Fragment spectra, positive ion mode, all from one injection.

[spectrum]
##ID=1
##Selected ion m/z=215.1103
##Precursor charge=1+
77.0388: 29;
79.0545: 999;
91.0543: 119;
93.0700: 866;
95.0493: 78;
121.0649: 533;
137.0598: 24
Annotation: Best ion formula, uncertain: C11H19O2S+. Confidence 0.71. It comes off at 2.8 min.
Fragment ions: 79.0545 = C6H7+ | 91.0543 = C7H7+ | 93.0700 = C7H9+ | 95.0493 = C6H7O+ | 121.0649 = C8H9O+ (loss of C3H10OS)

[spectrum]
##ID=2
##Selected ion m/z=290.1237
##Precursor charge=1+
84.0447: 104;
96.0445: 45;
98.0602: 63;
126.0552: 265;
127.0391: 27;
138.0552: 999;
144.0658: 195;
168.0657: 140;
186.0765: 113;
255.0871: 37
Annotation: The ion is C12H20NO7+. Likely class: Organooxygen compounds. Confidence 1.00. It comes off at 2.4 min.
Fragment ions: 84.0447 = C4H6NO+ | 96.0445 = C5H6NO+ | 98.0602 = C5H8NO+ | 126.0552 = C6H8NO2+ | 138.0552 = C7H8NO2+ | 144.0658 = C6H10NO3+ | 168.0657 = C8H10NO3+ | 186.0765 = C8H12NO4+

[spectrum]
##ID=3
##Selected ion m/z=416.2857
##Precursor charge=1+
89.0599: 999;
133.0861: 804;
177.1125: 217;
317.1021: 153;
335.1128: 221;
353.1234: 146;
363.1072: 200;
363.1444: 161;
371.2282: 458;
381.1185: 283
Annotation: Likely formula C18H38O9 ([M+NH4]+, ion C18H42NO9+). Likely class: Organooxygen compounds. Confidence 0.95. It comes off at 3.5 min.
Fragment ions: 89.0599 = C4H9O2+ | 133.0861 = C6H13O3+ | 177.1125 = C8H17O4+ | 371.2282 = C16H35O9+ (loss of C2H7N)

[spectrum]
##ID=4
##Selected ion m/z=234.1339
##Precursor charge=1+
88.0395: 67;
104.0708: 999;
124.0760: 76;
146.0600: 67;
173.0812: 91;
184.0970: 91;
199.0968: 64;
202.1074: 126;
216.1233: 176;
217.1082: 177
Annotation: Likely formula C10H19NO5 ([M+H]+, ion C10H20NO5+). Likely class: Carboxylic acids and derivatives. Confidence 0.98. It comes off at 3.0 min.
Possible structures for C10H19NO5 [M+H]+ (probability): Methyl pantothenate, COC(=O)CCNC(=O)C(O)C(C)(C)CO 0.43 | other 0.57
Fragment ions: 88.0395 = C3H6NO2+ | 104.0708 = C4H10NO2+ | 124.0760 = C7H10NO+ | 146.0600 = C9H8NO+ (loss of CH12O4) | 173.0812 = C8H13O4+ (loss of C2H7NO) | 184.0970 = C9H14NO3+ (loss of CH6O2) | 199.0968 = C10H15O4+ (loss of H2O + NH3) | 202.1074 = C9H16NO4+ (loss of CH4O) | 216.1233 = C10H18NO4+ (loss of H2O) | 217.1082 = C10H17O5+ (loss of NH3)

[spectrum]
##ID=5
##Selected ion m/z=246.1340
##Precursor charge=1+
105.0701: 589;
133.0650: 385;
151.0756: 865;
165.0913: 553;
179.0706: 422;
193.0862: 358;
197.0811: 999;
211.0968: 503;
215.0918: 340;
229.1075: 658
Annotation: The ion is C11H20NO5+. Confidence 1.00. It comes off at 3.7 min.
Fragment ions: 105.0701 = C8H9+ | 133.0650 = C9H9O+ | 151.0756 = C9H11O2+ (loss of C2H9NO3) | 165.0913 = C10H13O2+ (loss of CH7NO3) | 179.0706 = C10H11O3+ (loss of CH9NO2) | 193.0862 = C11H13O3+ (loss of 2 H2O + NH3) | 197.0811 = C10H13O4+ (loss of CH7NO) | 211.0968 = C11H15O4+ (loss of H2O + NH3) | 215.0918 = C10H15O5+ (loss of CH5N) | 229.1075 = C11H17O5+ (loss of NH3)

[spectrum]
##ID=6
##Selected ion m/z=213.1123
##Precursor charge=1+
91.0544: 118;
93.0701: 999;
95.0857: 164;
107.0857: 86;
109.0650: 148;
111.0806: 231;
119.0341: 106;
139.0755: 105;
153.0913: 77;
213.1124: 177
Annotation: The ion is C11H17O4+. Confidence 1.00. It comes off at 3.9 min.
Fragment ions: 91.0544 = C7H7+ | 93.0701 = C7H9+ | 95.0857 = C7H11+ | 107.0857 = C8H11+ | 109.0650 = C7H9O+ | 111.0806 = C7H11O+ | 119.0341 = C4H7O4+ (loss of C7H10) | 139.0755 = C8H11O2+ (loss of C3H6O2) | 153.0913 = C9H13O2+ (loss of C2H4O2) | 213.1124 = precursor

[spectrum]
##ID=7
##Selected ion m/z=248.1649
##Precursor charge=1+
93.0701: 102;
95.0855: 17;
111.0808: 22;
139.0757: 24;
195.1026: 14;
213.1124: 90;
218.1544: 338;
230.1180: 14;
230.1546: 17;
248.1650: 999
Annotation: Likely formula C15H21NO2 ([M+H]+, ion C15H22NO2+). Confidence 0.86. It comes off at 3.7 min.
Fragment ions: 93.0701 = C7H9+ | 95.0855 = C7H11+ | 111.0808 = C7H11O+ | 139.0757 = C8H11O2+ | 218.1544 = C14H20NO+ (loss of CH2O) | 230.1546 = C15H20NO+ (loss of H2O) | 248.1650 = precursor

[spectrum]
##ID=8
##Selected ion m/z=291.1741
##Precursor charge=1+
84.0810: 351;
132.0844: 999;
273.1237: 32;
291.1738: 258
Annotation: Likely formula C13H26N2O3S ([M+H]+, ion C13H27N2O3S+). Likely class: Carboxylic acids and derivatives. Confidence 1.00. It comes off at 3.3 min.
Fragment ions: 84.0810 = C5H10N+ | 132.0844 = C6H14NS+ | 291.1738 = precursor

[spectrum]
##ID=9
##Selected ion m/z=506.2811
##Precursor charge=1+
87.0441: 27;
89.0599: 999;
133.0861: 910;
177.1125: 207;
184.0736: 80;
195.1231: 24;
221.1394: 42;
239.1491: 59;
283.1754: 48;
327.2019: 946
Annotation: Likely formula C20H40O13 ([M+NH4]+, ion C20H44NO13+). Likely class: Organooxygen compounds. Confidence 0.95. It comes off at 2.9 min.
Possible structures for C20H40O13 [M+NH4]+ (probability): OCCOCCOCCOCCOCCOCCOCCOC1OC(CO)C(O)C(O)C1O (in silico) 0.20 | other 0.80
Fragment ions: 89.0599 = C4H9O2+ | 133.0861 = C6H13O3+ | 177.1125 = C8H17O4+ | 221.1394 = C10H21O5+ | 239.1491 = C10H23O6+ | 283.1754 = C12H27O7+ | 327.2019 = C14H31O8+

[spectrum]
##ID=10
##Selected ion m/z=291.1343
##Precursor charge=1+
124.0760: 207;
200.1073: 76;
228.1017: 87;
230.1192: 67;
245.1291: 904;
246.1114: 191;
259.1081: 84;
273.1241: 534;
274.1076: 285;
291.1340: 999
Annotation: The ion is C15H19N2O4+. Confidence 1.00. It comes off at 3.8 min.
Fragment ions: 124.0760 = C7H10NO+ | 200.1073 = C13H14NO+ (loss of C2H5NO3) | 228.1017 = C14H14NO2+ (loss of CH5NO2) | 245.1291 = C14H17N2O2+ (loss of CH2O2) | 259.1081 = C14H15N2O3+ (loss of CH4O) | 273.1241 = C15H17N2O3+ (loss of H2O) | 274.1076 = C15H16NO4+ (loss of NH3) | 291.1340 = precursor

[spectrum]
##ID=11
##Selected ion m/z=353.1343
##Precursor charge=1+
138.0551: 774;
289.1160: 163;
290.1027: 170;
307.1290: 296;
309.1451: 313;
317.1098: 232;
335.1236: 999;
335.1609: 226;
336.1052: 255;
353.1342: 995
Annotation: The ion is C16H21N2O7+. Confidence 0.99. It comes off at 2.6 min.
Fragment ions: 138.0551 = C7H8NO2+ | 289.1160 = C12H19NO7+• | 290.1027 = C15H16NO5+ (loss of CH5NO2) | 307.1290 = C15H19N2O5+ (loss of CH2O2) | 309.1451 = C15H21N2O5+ (loss of CO2) | 335.1236 = C16H19N2O6+ (loss of H2O) | 353.1342 = precursor

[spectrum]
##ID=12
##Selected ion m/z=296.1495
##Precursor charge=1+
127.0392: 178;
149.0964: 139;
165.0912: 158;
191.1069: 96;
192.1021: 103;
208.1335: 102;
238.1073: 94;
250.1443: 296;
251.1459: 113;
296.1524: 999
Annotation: Not annotated. It comes off at 3.1 min.

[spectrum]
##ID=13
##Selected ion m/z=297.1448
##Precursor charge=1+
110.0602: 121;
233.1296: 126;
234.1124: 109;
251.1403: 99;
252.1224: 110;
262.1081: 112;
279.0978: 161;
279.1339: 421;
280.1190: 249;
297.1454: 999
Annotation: The ion is C14H21N2O5+. Confidence 0.99. It comes off at 2.5 min.
Fragment ions: 110.0602 = C6H8NO+ | 233.1296 = C13H17N2O2+ (loss of CH2O2 + H2O) | 234.1124 = C13H16NO3+ (loss of CH5NO2) | 251.1403 = C13H19N2O3+ (loss of CH2O2) | 252.1224 = C13H18NO4+ (loss of CH3NO) | 262.1081 = C14H16NO4+ (loss of H2O + NH3) | 279.1339 = C14H19N2O4+ (loss of H2O) | 280.1190 = C14H18NO5+ (loss of NH3) | 297.1454 = precursor

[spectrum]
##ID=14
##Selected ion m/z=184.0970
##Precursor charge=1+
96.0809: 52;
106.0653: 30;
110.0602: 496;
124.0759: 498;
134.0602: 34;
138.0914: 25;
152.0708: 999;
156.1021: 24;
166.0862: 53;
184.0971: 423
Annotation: Likely formula C9H13NO3 ([M+H]+, ion C9H14NO3+). Confidence 0.82. It comes off at 3.5 min.
Fragment ions: 96.0809 = C6H10N+ (loss of C3H4O3) | 110.0602 = C6H8NO+ (loss of C3H6O2) | 124.0759 = C7H10NO+ (loss of C2H4O2) | 152.0708 = C8H10NO2+ (loss of CH4O) | 166.0862 = C9H12NO2+ (loss of H2O) | 184.0971 = precursor

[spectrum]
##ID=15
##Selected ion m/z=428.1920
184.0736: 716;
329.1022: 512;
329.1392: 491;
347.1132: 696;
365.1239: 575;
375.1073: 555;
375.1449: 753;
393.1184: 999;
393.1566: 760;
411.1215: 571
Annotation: No confident match or formula. It comes off at 3.7 min.

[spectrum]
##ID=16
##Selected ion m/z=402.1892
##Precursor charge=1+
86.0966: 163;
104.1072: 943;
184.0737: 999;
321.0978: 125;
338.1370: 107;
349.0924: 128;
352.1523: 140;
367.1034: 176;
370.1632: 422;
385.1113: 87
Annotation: Likely formula C15H32NO9P ([M+H]+, ion C15H33NO9P+). Confidence 0.90. It comes off at 2.4 min.
Fragment ions: 86.0966 = C5H12N+ | 104.1072 = C5H14NO+ | 184.0737 = C5H15NO4P+ | 338.1370 = C13H25NO7P+ (loss of C2H8O2) | 352.1523 = C14H27NO7P+ (loss of CH6O2) | 370.1632 = C14H29NO8P+ (loss of CH4O)

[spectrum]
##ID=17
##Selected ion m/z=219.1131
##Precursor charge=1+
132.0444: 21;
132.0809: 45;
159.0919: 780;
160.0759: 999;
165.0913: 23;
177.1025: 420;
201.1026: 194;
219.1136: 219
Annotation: Likely formula C12H14N2O2 ([M+H]+, ion C12H15N2O2+). Likely class: Indoles and derivatives. Confidence 1.00. It comes off at 3.8 min.
Possible structures for C12H14N2O2 [M+H]+ (probability): N-Acetylserotonin, CC(=O)NCCc1c[nH]c2ccc(O)cc12 0.11 | 3a-acetoxyl-1,2,3,3a,8,8a-hexahydropyrrolo-[2,3-b]indol, CC(=O)OC12CCNC1Nc1ccccc12 0.03 | other 0.86
Fragment ions: 132.0809 = C9H10N+ (loss of C3H5NO2) | 159.0919 = C10H11N2+ (loss of C2H4O2) | 160.0759 = C10H10NO+ (loss of C2H5NO) | 177.1025 = C10H13N2O+ (loss of C2H2O) | 201.1026 = C12H13N2O+ (loss of H2O) | 219.1136 = precursor

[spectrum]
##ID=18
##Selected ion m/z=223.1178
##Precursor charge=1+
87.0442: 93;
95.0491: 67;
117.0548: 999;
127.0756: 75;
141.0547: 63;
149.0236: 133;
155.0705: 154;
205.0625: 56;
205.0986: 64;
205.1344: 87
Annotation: Likely formula C9H18O6 ([M+H]+, ion C9H19O6+). Confidence 0.97. It comes off at 2.8 min.
Fragment ions: 87.0442 = C4H7O2+ | 95.0491 = C6H7O+ | 117.0548 = C5H9O3+ | 127.0756 = C7H11O2+ (loss of C2H8O4) | 141.0547 = C7H9O3+ (loss of C2H10O3) | 155.0705 = C8H11O3+ (loss of CH8O3)

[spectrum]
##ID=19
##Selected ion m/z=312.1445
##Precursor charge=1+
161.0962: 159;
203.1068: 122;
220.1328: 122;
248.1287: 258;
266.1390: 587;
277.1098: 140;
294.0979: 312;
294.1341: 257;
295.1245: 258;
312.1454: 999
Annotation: Likely formula C15H21NO6 ([M+H]+, ion C15H22NO6+). Confidence 0.96. It comes off at 3.2 min.
Possible structures for C15H21NO6 [M+H]+ (probability): Domoic acid, CC(=CC=CC(C)C(=O)O)C1CNC(C(=O)O)C1CC(=O)O 0.11 | other 0.89
Fragment ions: 161.0962 = C11H13O+ | 203.1068 = C13H15O2+ | 220.1328 = C13H18NO2+ (loss of C2H4O4) | 248.1287 = C14H18NO3+ (loss of CH2O2 + H2O) | 266.1390 = C14H20NO4+ (loss of CH2O2) | 294.1341 = C15H20NO5+ (loss of H2O) | 312.1454 = precursor

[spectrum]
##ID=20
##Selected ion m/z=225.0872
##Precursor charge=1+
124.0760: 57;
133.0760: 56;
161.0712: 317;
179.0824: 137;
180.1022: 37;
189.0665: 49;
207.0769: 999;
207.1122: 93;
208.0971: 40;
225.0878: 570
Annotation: Likely formula C10H12N2O4 ([M+H]+, ion C10H13N2O4+). Confidence 0.90. It comes off at 2.9 min.
Fragment ions: 124.0760 = C7H10NO+ | 133.0760 = C8H9N2+ (loss of C2H4O4) | 161.0712 = C9H9N2O+ (loss of CH2O2 + H2O) | 179.0824 = C9H11N2O2+ (loss of CH2O2) | 189.0665 = C10H9N2O2+ (loss of 2 H2O) | 207.0769 = C10H11N2O3+ (loss of H2O) | 225.0878 = precursor

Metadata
Source given for the study: Ocean Environmental Samples
Instrument: Q Exactive
Sample metadata: method: Q Exactive
Title: 220420 EcoHABMBARI0421 EnvMetabOrbi
Keywords: Ocean
MassIVE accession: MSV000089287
